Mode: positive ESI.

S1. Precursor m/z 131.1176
  [54.0381,9]
  [58.0651,11] <C3H8N+ loss of C3H7NO>
  [88.0754,12] <C4H10NO+ loss of C2H5N>
  [131.1178,100] <precursor>
Result: Composition C6H15N2O+; not identified further. Possibly formed in the source. Confidence 0.99. Elutes at 9.5 min. CE 50.

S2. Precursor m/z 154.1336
  [60.0807,19] <C3H10N+ loss of C5H6N2>
  [68.0494,4] <C4H6N+ loss of C4H10N2>
  [95.0603,100] <C5H7N2+ loss of C3H9N>
  [154.1339,59] <precursor>
Result: Composition C8H16N3+; not identified further. Possibly formed in the source. Confidence 1.00. Elutes at 9.9 min. CE 50.

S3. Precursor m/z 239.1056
  [70.0651,6] <C4H8N+>
  [84.0807,3] <C5H10N+>
  [88.0756,10] <C4H10NO+>
  [97.0759,2] <C5H9N2+>
  [99.0919,3] <C5H11N2+>
  [100.0756,1] <C5H10NO+>
  [112.0996,5]
  [128.0943,3]
  [131.1178,21] <C6H15N2O+>
  [143.1178,2] <C7H15N2O+ loss of CH4O3S>
  [152.0374,7] <C4H10NO3S+ loss of C4H9NO>
  [164.0372,1] <C5H10NO3S+ loss of C3H9NO>
  [192.0560,2]
  [221.0959,1] <C8H17N2O3S+ loss of H2O>
  [237.0908,1]
  [239.1059,100] <precursor>
Result: [M+H]+ of 4-(2-Hydroxyethyl)-1-piperazineethanesulfonic acid (C8H18N2O4S); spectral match. O=S(=O)([O-])CCN1CC[NH+](CCO)CC1. Elutes at 9.7 min. CE 50.

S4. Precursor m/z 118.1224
  [55.0542,24] <C4H7+ loss of C2H9NO>
  [58.0651,46] <C3H8N+ loss of C3H8O>
  [59.0729,51]
  [72.0807,100] <C4H10N+ loss of C2H6O>
  [86.0961,9] <C5H12N+ loss of CH4O>
  [118.1227,25] <precursor>
Result: Composition C6H16NO+; not identified further. Confidence 1.00. Elutes at 9.4 min. CE 50.
Structure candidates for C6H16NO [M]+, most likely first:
  2-methylcholine, CC(O)C[N+](C)(C)C, p=0.10
  other, p=0.90

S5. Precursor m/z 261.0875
  [70.0651,1] <C4H8N+>
  [84.0807,3] <C5H10N+>
  [97.0764,1] <C5H9N2+>
  [100.0756,2] <C5H10NO+>
  [112.0993,1]
  [131.1176,1] <C6H15N2O+ (piece *N1CCN(CCO)CC1)>
  [143.1174,1] <C7H15N2O+ (piece *CN1CCN(CCO)CC1)>
  [157.1334,9] <C8H17N2O+ (piece *CCN1CCN(CCO)CC1)>
  [174.0196,2] <C4H9NNaO3S+ loss of C4H9NO>
  [259.0735,1]
  [261.0877,100] <precursor>
Result: [M+Na]+ of C8H18N2O4S: 4-(2-Hydroxyethyl)-1-piperazineethanesulfonic acid, O=S(=O)(O)CCN1CCN(CCO)CC1. Confidence 0.98. Elutes at 9.8 min. CE 50.
Structure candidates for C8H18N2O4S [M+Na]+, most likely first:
  4-(2-Hydroxyethyl)-1-piperazineethanesulfonic acid, O=S(=O)(O)CCN1CCN(CCO)CC1, p=0.98
  other, p=0.02

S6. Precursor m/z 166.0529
  [56.0494,54] <C3H6N+>
  [63.0860,6]
  [74.0236,100] <C2H4NO2+ loss of C3H8OS>
  [74.0600,7] <C3H8NO+ loss of C2H4O2S>
  [75.0264,16]
  [84.0740,5]
  [102.0554,16] <C4H8NO2+ (piece *CCC(N)C(=O)O)>
  [120.0810,14]
  [138.1304,5]
  [149.0265,12] <C5H9O3S+ loss of NH3>
Result: Neutral formula C5H11NO3S ([M+H]+); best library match Methionine sulfoxide, SMILES CS(=O)CCC(N)C(=O)O. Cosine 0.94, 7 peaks. Elutes at 9.6 min. CE 50.

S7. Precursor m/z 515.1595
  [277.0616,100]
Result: Composition C16H36KN4O8S2+; not identified further. Another ion of the same compound would help confirm this. Confidence 0.98. Elutes at 9.7 min. CE 50.

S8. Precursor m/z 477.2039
  [88.0756,6] <C4H10NO+>
  [131.1178,13] <C6H15N2O+>
  [152.0374,4] <C4H10NO3S+>
  [239.1058,100]
Result: Composition C16H37N4O8S2+; not identified further. Confidence 0.99. Elutes at 9.7 min. CE 50.

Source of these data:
MS platform: Thermo Orbitrap Exploris 240
This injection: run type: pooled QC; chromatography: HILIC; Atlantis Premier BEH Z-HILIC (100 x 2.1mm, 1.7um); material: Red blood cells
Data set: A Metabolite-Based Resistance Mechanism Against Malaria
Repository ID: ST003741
